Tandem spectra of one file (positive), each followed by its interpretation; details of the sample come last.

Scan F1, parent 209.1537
81.0704;0.04[C6H9+] 84.9602;0.05 85.0291;0.35[C4H5O2+] 95.0858;0.05[C7H11+] 99.0445;0.22[C5H7O2+] 107.0859;0.11[C8H11+] 111.1172;0.59[C8H15+ (loss of C5H6O2)] 121.1014;0.07[C9H13+ (loss of C4H8O2)] 123.1168;0.04[C9H15+ (loss of C4H6O2)] 133.1015;0.06[C10H13+ (loss of C3H8O2)] 135.0804;0.05[C9H11O+ (loss of C4H10O)] 135.1169;0.07[C10H15+ (loss of C3H6O2)] 149.0961;0.05[C10H13O+ (loss of C3H8O)] 153.0909;0.05[C9H13O2+ (loss of C4H8)] 163.1484;0.07[C12H19+ (loss of CH2O2)] 173.1322;0.05[C13H17+ (loss of 2 H2O)] 191.1427;0.07[C13H19O+ (loss of H2O)] 209.1535;1.00[C13H21O2+ (precursor)]
Result: The ion is C13H21O2+. It comes off at 9.9 min.

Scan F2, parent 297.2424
81.0704;0.16[C6H9+] 93.0706;0.12[C7H9+] 95.0861;0.35[C7H11+] 107.0860;0.19[C8H11+] 109.1016;0.85[C8H13+] 111.0808;0.13[C7H11O+] 121.1015;0.24[C9H13+] 123.1171;0.24[C9H15+] 133.1014;0.18[C10H13+] 135.1170;0.14[C10H15+] 137.0963;0.42[C9H13O+] 137.1327;0.13[C10H17+] 139.1118;0.17[C9H15O+] 149.1326;0.39[C11H17+] 203.1795;0.16[C15H23+ (loss of C3H10O3)] 233.2262;0.21[C17H29+ (loss of CH2O2 + H2O)] 261.2215;0.14[C18H29O+ (loss of 2 H2O)] 279.2319;1.00[C18H31O2+ (loss of H2O)]
Result: The ion is C18H33O3+. It comes off at 10.2 min.

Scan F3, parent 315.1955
81.0704;0.15[C6H9+] 95.0860;0.18[C7H11+] 107.0860;0.16[C8H11+] 119.0860;0.17[C9H11+] 121.1013;0.12[C9H13+] 133.1017;0.13[C10H13+] 145.1015;0.12 171.1172;0.12[C13H15+] 187.1119;0.28[C13H15O+] 197.1333;0.11[C15H17+] 209.1329;0.11[C16H17+] 213.1271;0.15[C15H17O+] 241.1225;0.15[C16H17O2+ (loss of C4H10O)] 255.1740;0.15[C18H23O+ (loss of C2H4O2)] 269.1898;0.72[C19H25O+ (loss of CH2O2)] 280.2350;0.12 297.1847;0.54[C20H25O2+ (loss of H2O)] 315.1961;1.00[C20H27O3+ (precursor)]
Result: The ion is C20H27O3+. It comes off at 10.3 min.

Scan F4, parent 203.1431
95.0861;0.05[C7H11+] 105.0701;0.07[C8H9+ (loss of C6H10O)] 119.0858;0.09[C9H11+ (loss of C5H8O)] 129.0702;0.05[C10H9+ (loss of C4H10O)] 133.0650;0.05[C9H9O+ (loss of C5H10)] 133.1017;0.11[C10H13+ (loss of C4H6O)] 143.0858;0.07[C11H11+ (loss of C3H8O)] 145.1012;0.07 147.1172;0.06[C11H15+ (loss of C3H4O)] 157.1016;0.14[C12H13+ (loss of C2H6O)] 159.1168;0.05[C12H15+ (loss of C2H4O)] 161.0961;0.11[C11H13O+ (loss of C3H6)] 161.1321;0.11[C12H17+ (loss of C2H2O)] 170.1091;0.05[C13H14+•] 175.1119;0.07[C12H15O+ (loss of C2H4)] 175.1484;0.04[C13H19+ (loss of CO)] 185.1327;0.12[C14H17+ (loss of H2O)] 203.1432;1.00[C14H19O+ (precursor)]
Result: The ion is C14H19O+. It comes off at 10.2 min.

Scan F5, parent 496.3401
86.0970;0.15[C5H12N+] 104.1075;0.47[C5H14NO+] 125.0003;0.07[C2H6O4P+] 184.0735;1.00[C5H15NO4P+] 478.3296;0.07[C24H49NO6P+ (loss of H2O)] 496.3400;0.12[C24H51NO7P+ (precursor)]
Result: Lipid: LPC 16:0 (C24H50NO7P, [M+H]+). It comes off at 10.2 min.

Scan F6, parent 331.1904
81.0705;0.32[C6H9+] 95.0862;0.38[C7H11+] 107.0855;0.21[C8H11+] 109.1013;0.22[C8H13+] 119.0860;0.29[C9H11+] 121.1017;0.27[C9H13+] 133.1011;0.30[C10H13+] 145.1015;0.26 161.0959;0.22[C11H13O+] 225.1645;0.22[C17H21+] 253.1586;0.23[C18H21O+ (loss of C2H6O3)] 271.1699;0.30[C18H23O2+ (loss of C2H4O2)] 285.1853;0.41[C19H25O2+ (loss of CH2O2)] 295.1690;0.21[C20H23O2+ (loss of 2 H2O)] 299.1656;0.24[C19H23O3+ (loss of CH4O)] 313.1801;0.54[C20H25O3+ (loss of H2O)] 313.2168;0.28 331.1904;1.00[C20H27O4+ (precursor)]
Result: The ion is C20H27O4+. It comes off at 10.1 min.

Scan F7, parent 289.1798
95.0861;0.15[C7H11+] 99.0443;0.11[C5H7O2+] 107.0859;0.12[C8H11+] 119.0858;0.13[C9H11+] 121.1013;0.12[C9H13+] 133.1013;0.13[C10H13+] 145.1013;0.23 159.1171;0.14[C12H15+] 161.0961;0.14[C11H13O+] 171.1171;0.12[C13H15+] 173.1326;0.32[C13H17+] 187.1117;0.14[C13H15O+] 215.1428;0.11[C15H19O+ (loss of C3H6O2)] 229.1586;0.15[C16H21O+ (loss of C2H4O2)] 231.1383;0.11[C15H19O2+ (loss of C3H6O)] 243.1739;0.18 271.1699;0.31[C18H23O2+ (loss of H2O)] 289.1802;1.00[C18H25O3+ (precursor)]
Result: The ion is C18H25O3+. It comes off at 10.0 min.

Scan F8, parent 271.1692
81.0704;0.09[C6H9+] 95.0857;0.10[C7H11+] 119.0857;0.11[C9H11+] 133.1017;0.09[C10H13+] 145.1011;0.11 157.1013;0.11[C12H13+] 159.1171;0.08[C12H15+] 169.1008;0.16[C13H13+] 171.1172;0.12[C13H15+] 173.0954;0.08 183.1165;0.12[C14H15+ (loss of C4H8O2)] 197.1327;0.11[C15H17+ (loss of C3H6O2)] 211.1481;0.24[C16H19+ (loss of C2H4O2)] 213.1273;0.08[C15H17O+ (loss of C3H6O)] 215.1071;0.13[C14H15O2+ (loss of C4H8)] 225.1638;0.30[C17H21+ (loss of CH2O2)] 253.1588;0.24[C18H21O+ (loss of H2O)] 271.1693;1.00[C18H23O2+ (precursor)]
Result: The ion is C18H23O2+. It comes off at 10.2 min.

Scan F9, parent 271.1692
81.0704;0.07[C6H9+] 95.0861;0.14[C7H11+] 109.1015;0.09[C8H13+] 119.0860;0.08[C9H11+] 133.1013;0.08[C10H13+] 142.0775;0.07[C11H10+•] 157.1013;0.15[C12H13+] 159.1169;0.08[C12H15+] 171.1169;0.15[C13H15+] 173.1327;0.18[C13H17+ (loss of C5H6O2)] 183.1169;0.13[C14H15+ (loss of C4H8O2)] 197.1329;0.07[C15H17+ (loss of C3H6O2)] 201.0911;0.38[C13H13O2+ (loss of C5H10)] 211.1479;0.13[C16H19+ (loss of C2H4O2)] 215.1066;0.12[C14H15O2+ (loss of C4H8)] 225.1636;0.22[C17H21+ (loss of CH2O2)] 253.1589;0.12[C18H21O+ (loss of H2O)] 271.1692;1.00[C18H23O2+ (precursor)]
Result: The ion is C18H23O2+. It comes off at 10.4 min.

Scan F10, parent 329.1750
95.0498;0.21[C6H7O+] 95.0862;0.21[C7H11+] 109.1018;0.24[C8H13+] 119.0860;0.22[C9H11+] 133.1015;0.30[C10H13+] 159.1170;0.22[C12H15+] 171.1170;0.24[C13H15+] 187.1117;0.24[C13H15O+] 201.1278;0.17[C14H17O+] 209.1328;0.19[C16H17+] 241.1223;0.56[C16H17O2+ (loss of C4H8O2)] 243.1748;0.38[C17H23O+ (loss of C3H2O3)] 268.2639;0.81 269.1542;0.23[C18H21O2+ (loss of C2H4O2)] 283.1696;0.55[C19H23O2+ (loss of CH2O2)] 311.1643;0.88[C20H23O3+ (loss of H2O)] 311.2006;0.36 329.1745;1.00[C20H25O4+ (precursor)]
Result: The ion is C20H25O4+. It comes off at 9.9 min.

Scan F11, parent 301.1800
93.0704;0.18[C7H9+] 95.0861;0.19[C7H11+] 107.0860;0.43[C8H11+] 109.1016;0.21[C8H13+] 119.0855;0.23[C9H11+] 121.1014;0.18[C9H13+] 133.1015;0.22[C10H13+] 135.0807;0.20[C9H11O+] 145.1014;0.19 157.1019;0.19[C12H13+] 171.1166;0.21[C13H15+] 185.1329;0.18[C14H17+] 240.2323;0.20 241.1590;0.25[C17H21O+ (loss of C2H4O2)] 255.1749;0.18[C18H23O+ (loss of CH2O2)] 283.1699;0.28[C19H23O2+ (loss of H2O)] 283.2061;0.28 301.1805;1.00[C19H25O3+ (precursor)]
Result: The ion is C19H25O3+. It comes off at 10.2 min.

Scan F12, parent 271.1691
119.0858;0.04[C9H11+] 121.1016;0.04[C9H13+] 133.1013;0.05[C10H13+] 145.1010;0.03 149.0598;0.38[C9H9O2+] 151.0754;0.06[C9H11O2+] 159.0804;0.05[C11H11O+] 159.1171;0.03[C12H15+] 171.1165;0.03[C13H15+] 173.0959;0.04 187.1116;0.03[C13H15O+ (loss of C5H8O)] 189.1274;0.04[C13H17O+ (loss of C5H6O)] 213.1277;0.04[C15H17O+ (loss of C3H6O)] 215.1077;0.08[C14H15O2+ (loss of C4H8)] 215.1431;0.14[C15H19O+ (loss of C3H4O)] 229.1584;0.10[C16H21O+ (loss of C2H2O)] 253.1600;0.04[C18H21O+ (loss of H2O)] 271.1696;1.00[C18H23O2+ (precursor)]
Result: The ion is C18H23O2+. Possibly formed in the source. It comes off at 10.7 min.

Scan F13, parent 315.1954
105.0339;0.20[C7H5O+] 149.0598;1.00[C9H9O2+] 297.1852;0.07[C20H25O2+ (loss of H2O)] 315.1956;0.14[C20H27O3+ (precursor)]
Result: The ion is C20H27O3+. It comes off at 9.9 min.

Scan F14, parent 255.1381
81.0704;0.02[C6H9+] 83.0860;0.03[C6H11+] 93.0703;0.02[C7H9+] 95.0859;0.02[C7H11+] 107.0857;0.02[C8H11+] 121.1015;0.03[C9H13+] 135.1169;0.03[C10H15+] 145.1011;0.02 157.1013;0.02[C12H13+ (loss of C5H6O2)] 171.1169;0.02[C13H15+ (loss of C4H4O2)] 195.1171;0.03[C15H15+ (loss of C2H4O2)] 199.1122;0.03[C14H15O+ (loss of C3H4O)] 209.1329;0.06[C16H17+ (loss of CH2O2)] 213.1275;0.03[C15H17O+ (loss of C2H2O)] 219.1378;0.02 237.1279;0.13[C17H17O+ (loss of H2O)] 240.1141;0.04[C16H16O2+•] 255.1379;1.00[C17H19O2+ (precursor)]
Result: The ion is C17H19O2+. It comes off at 10.2 min.

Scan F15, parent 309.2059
85.0290;0.94[C4H5O2+] 87.0446;0.16[C4H7O2+] 115.0392;0.94[C5H7O3+] 119.0857;0.05[C9H11+] 133.0649;0.09[C9H9O+] 133.1012;0.10[C10H13+] 137.0598;0.06[C8H9O2+] 161.0961;0.12[C11H13O+] 165.0547;0.11[C9H9O3+] 175.1117;0.37[C12H15O+] 179.1066;0.04[C11H15O2+] 193.1223;0.18[C12H17O2+] 203.1066;0.14 221.1171;1.00[C13H17O3+ (loss of C5H12O)] 249.1848;0.04[C16H25O2+ (loss of C2H4O2)] 253.1432;0.19[C14H21O4+ (loss of C4H8)] 291.1387;0.05 309.2097;0.09[C18H29O4+ (precursor)]
Result: Likely formula C18H28O4 ([M+H]+, ion C18H29O4+). It comes off at 10.3 min.

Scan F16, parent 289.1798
95.0860;0.17[C7H11+] 109.1015;0.14[C8H13+] 111.1172;0.15[C8H15+] 119.0858;0.16[C9H11+] 121.1016;0.20[C9H13+] 133.1014;0.13[C10H13+] 145.1014;0.16 159.1170;0.16[C12H15+] 173.0964;0.13 173.1325;0.12[C13H17+] 187.1122;0.13[C13H15O+] 187.1487;0.12[C14H19+] 211.1480;0.12[C16H19+ (loss of C2H6O3)] 229.1587;0.18[C16H21O+ (loss of C2H4O2)] 243.1743;0.19[C17H23O+ (loss of CH2O2)] 253.1590;0.14[C18H21O+ (loss of 2 H2O)] 271.1696;0.31[C18H23O2+ (loss of H2O)] 289.1799;1.00[C18H25O3+ (precursor)]
Result: The ion is C18H25O3+. It comes off at 10.1 min.

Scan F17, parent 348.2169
91.0549;0.26[C7H7+] 95.0861;0.13[C7H11+] 109.1018;0.13[C8H13+] 133.1015;0.11[C10H13+] 157.1016;0.13[C12H13+] 159.1170;0.12[C12H15+] 171.1168;0.11[C13H15+] 185.1330;0.13[C14H17+] 225.1647;0.13[C17H21+] 239.1797;0.31[C18H23+] 241.1952;0.43[C18H25+] 267.1740;0.15 271.1697;0.25[C18H23O2+ (loss of C2H7NO2)] 285.1852;0.66[C19H25O2+ (loss of CH5NO2)] 295.1693;0.14[C20H23O2+ (loss of 2 H2O + NH3)] 313.1800;0.85[C20H25O3+ (loss of H2O + NH3)] 331.1906;1.00[C20H27O4+ (loss of NH3)] 348.2200;0.29[C20H30NO4+ (precursor)]
Result: The ion is C20H30NO4+. It comes off at 9.9 min.

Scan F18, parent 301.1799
81.0704;0.15[C6H9+] 95.0861;0.16[C7H11+] 107.0858;0.18[C8H11+] 119.0858;0.17[C9H11+] 133.1013;0.21[C10H13+] 145.1010;0.17 159.1169;0.16[C12H15+] 171.1171;0.18[C13H15+] 173.1326;0.19[C13H17+] 195.1165;0.17[C15H15+] 199.1117;0.21[C14H15O+] 213.1275;0.16[C15H17O+ (loss of C4H8O2)] 227.1426;0.18[C16H19O+ (loss of C3H6O2)] 240.2319;0.20 241.1590;0.24[C17H21O+ (loss of C2H4O2)] 255.1744;0.54[C18H23O+ (loss of CH2O2)] 283.1692;0.47[C19H23O2+ (loss of H2O)] 301.1800;1.00[C19H25O3+ (precursor)]
Result: The ion is C19H25O3+. It comes off at 9.9 min.

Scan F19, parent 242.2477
85.1017;0.06[C6H13+] 100.1125;0.11[C6H14N+] 126.1279;0.05[C8H16N+] 141.0894;0.05 169.1696;0.07 242.2472;1.00[C15H32NO+ (precursor)]
Result: The ion is C15H32NO+. It comes off at 10.8 min.

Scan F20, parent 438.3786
85.1018;0.29[C6H13+] 89.0603;1.00 97.1015;0.04[C7H13+] 103.0395;0.25[C4H7O3+] 133.0861;0.68 149.0234;0.04 151.0966;0.05[C6H15O4+] 177.1128;0.12 195.1224;0.09[C8H19O5+] 239.1490;0.42[C10H23O6+] 421.3531;0.32[C23H49O6+ (loss of NH3)]
Result: Likely formula C23H48O6 ([M+NH4]+, ion C23H52NO6+). It comes off at 10.8 min.
Possible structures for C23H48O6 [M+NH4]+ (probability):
- 2-[2-[2-[2-(2-tridecoxyethoxy)ethoxy]ethoxy]ethoxy]ethanol, CCCCCCCCCCCCCOCCOCCOCCOCCOCCO (0.30)
- not listed (0.70)

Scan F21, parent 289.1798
93.0703;0.06[C7H9+] 107.0859;0.07[C8H11+] 109.1018;0.06[C8H13+] 119.0861;0.06[C9H11+] 121.1015;0.11[C9H13+] 133.1013;0.07[C10H13+] 145.1009;0.08 159.1168;0.09[C12H15+] 171.1167;0.06[C13H15+] 173.0968;0.06 173.1327;0.07[C13H17+] 187.1110;0.06 215.1431;0.07[C15H19O+ (loss of C3H6O2)] 229.1575;0.06 243.1744;0.08[C17H23O+ (loss of CH2O2)] 253.1583;0.08 271.1703;0.13[C18H23O2+ (loss of H2O)] 289.1809;1.00[C18H25O3+ (precursor)]
Result: The ion is C18H25O3+. It comes off at 10.3 min.

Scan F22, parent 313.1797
95.0862;0.14[C7H11+] 119.0858;0.14[C9H11+] 143.0859;0.13[C11H11+] 157.1011;0.17[C12H13+] 169.1016;0.16[C13H13+] 171.1171;0.14[C13H15+] 183.1172;0.17[C14H15+] 197.1324;0.14[C15H17+] 211.1482;0.45[C16H19+] 225.1271;0.11[C16H17O+ (loss of C4H8O2)] 239.1797;0.38[C18H23+ (loss of C2H2O3)] 241.1951;1.00[C18H25+ (loss of C2O3)] 253.1590;0.16[C18H21O+ (loss of C2H4O2)] 267.1751;0.21[C19H23O+ (loss of CH2O2)] 277.2165;0.17 295.1700;0.22[C20H23O2+ (loss of H2O)] 295.2277;0.14 313.1802;0.82[C20H25O3+ (precursor)]
Result: The ion is C20H25O3+. It comes off at 9.9 min.

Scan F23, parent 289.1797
95.0860;0.09[C7H11+] 107.0862;0.12[C8H11+] 109.1017;0.14[C8H13+] 119.0858;0.14[C9H11+] 121.1015;0.11[C9H13+] 123.1170;0.09[C9H15+] 133.1010;0.11[C10H13+] 145.1011;0.13 159.1171;0.14[C12H15+] 161.1327;0.18[C12H17+] 169.1012;0.10[C13H13+] 171.1170;0.09[C13H15+] 173.1333;0.09[C13H17+] 229.1586;0.14[C16H21O+ (loss of C2H4O2)] 253.1588;0.12[C18H21O+ (loss of 2 H2O)] 271.1700;0.09[C18H23O2+ (loss of H2O)] 271.2068;0.13 289.1802;1.00[C18H25O3+ (precursor)]
Result: The ion is C18H25O3+. It comes off at 10.6 min.

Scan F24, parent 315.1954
93.0703;0.11[C7H9+] 95.0860;0.14[C7H11+] 105.0703;0.12[C8H9+] 107.0859;0.15[C8H11+] 119.0860;0.11[C9H11+] 121.1012;0.11[C9H13+] 133.1013;0.13[C10H13+] 145.1014;0.15 157.1012;0.11[C12H13+] 159.1169;0.14[C12H15+] 171.1169;0.12[C13H15+] 209.1327;0.11[C16H17+] 213.1279;0.11[C15H17O+] 255.1383;0.13[C17H19O2+ (loss of C3H8O)] 269.1904;0.26[C19H25O+ (loss of CH2O2)] 297.1488;0.12 297.1854;0.37[C20H25O2+ (loss of H2O)] 315.1959;1.00[C20H27O3+ (precursor)]
Result: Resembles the [M+H-H2O]+ spectrum of 7-hydroxy-10-(hydroxymethyl)-4,8,11,15-tetramethylbicyclo[11.2.0]pentadeca-4,8,14-trien-6-one (CC1=CC(=O)C(O)C(C)=CC(CO)C(C)CC2C=C(C)C2CC1, m/z 301.2162); the precursor differs by +O -H2. That gives C20H27O3+. Treat the relationship as a lead only. It comes off at 10.0 min.

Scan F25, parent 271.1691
95.0861;0.07[C7H11+] 133.1013;1.00[C10H13+] 211.1486;0.05[C16H19+ (loss of C2H4O2)] 225.1636;0.07[C17H21+ (loss of CH2O2)] 253.1587;0.08[C18H21O+ (loss of H2O)] 271.1693;0.64[C18H23O2+ (precursor)]
Result: The ion is C18H23O2+. It comes off at 10.5 min.

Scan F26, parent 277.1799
95.0860;0.13[C7H11+] 105.0706;0.12[C8H9+] 107.0862;0.12[C8H11+] 121.1016;0.16[C9H13+] 123.0813;0.10[C8H11O+] 133.1018;0.12[C10H13+] 137.0603;0.11[C8H9O2+] 147.1176;0.12[C11H15+] 159.1173;0.13[C12H15+] 165.0555;0.12[C9H9O3+] 171.1178;0.12[C13H15+] 175.1130;0.12[C12H15O+] 217.1592;0.18[C15H21O+ (loss of C2H4O2)] 221.1171;0.34[C13H17O3+ (loss of C4H8)] 241.1595;0.11[C17H21O+ (loss of 2 H2O)] 259.1712;0.13 259.2058;0.13 277.1819;1.00[C17H25O3+ (precursor)]
Result: The ion is C17H25O3+. It comes off at 10.2 min.

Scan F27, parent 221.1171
133.1014;0.05[C10H13+ (loss of C3H4O3)] 137.0599;0.15[C8H9O2+ (loss of C5H8O)] 161.0961;1.00[C11H13O+ (loss of C2H4O2)] 165.0547;0.88[C9H9O3+ (loss of C4H8)] 175.1118;0.24[C12H15O+ (loss of CH2O2)] 179.1067;0.70[C11H15O2+ (loss of C2H2O)] 193.1225;0.05[C12H17O2+ (loss of CO)] 203.1067;0.21[C13H15O2+ (loss of H2O)] 221.1171;0.81[C13H17O3+ (precursor)]
Result: The ion is C13H17O3+. It comes off at 10.3 min.

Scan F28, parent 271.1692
81.0706;0.09[C6H9+] 95.0859;0.08[C7H11+] 119.0857;0.12[C9H11+] 157.1005;0.08 169.1004;0.09 171.1168;0.11[C13H15+] 173.0963;0.11 183.1169;0.11[C14H15+ (loss of C4H8O2)] 185.1329;0.09[C14H17+ (loss of C4H6O2)] 211.1118;0.08[C15H15O+ (loss of C3H8O)] 211.1487;0.12[C16H19+ (loss of C2H4O2)] 213.1275;0.14[C15H17O+ (loss of C3H6O)] 215.1071;0.10[C14H15O2+ (loss of C4H8)] 225.1641;0.16[C17H21+ (loss of CH2O2)] 229.1582;0.14 253.1233;0.08 253.1595;0.17[C18H21O+ (loss of H2O)] 271.1692;1.00[C18H23O2+ (precursor)]
Result: The ion is C18H23O2+. It comes off at 9.9 min.

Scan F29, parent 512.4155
85.1019;0.06[C6H13+] 89.0603;1.00[C4H9O2+] 102.0553;0.05 133.0861;0.66[C6H13O3+] 177.1126;0.16[C8H17O4+] 283.1747;0.04 327.2013;0.37[C14H31O8+]
Result: Likely formula C26H54O8 ([M+NH4]+, ion C26H58NO8+). It comes off at 10.8 min.
Possible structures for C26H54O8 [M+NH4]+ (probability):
- Dodecylheptaglycol, CCCCCCCCCCCCOCCOCCOCCOCCOCCOCCOCCO (0.30)
- not listed (0.70)

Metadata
Source given for the study: environmental samples
Acquired on: Q Exactive
Preparation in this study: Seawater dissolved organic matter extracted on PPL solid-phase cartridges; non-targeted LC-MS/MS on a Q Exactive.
Extract: PPL solid-phase extraction
Material: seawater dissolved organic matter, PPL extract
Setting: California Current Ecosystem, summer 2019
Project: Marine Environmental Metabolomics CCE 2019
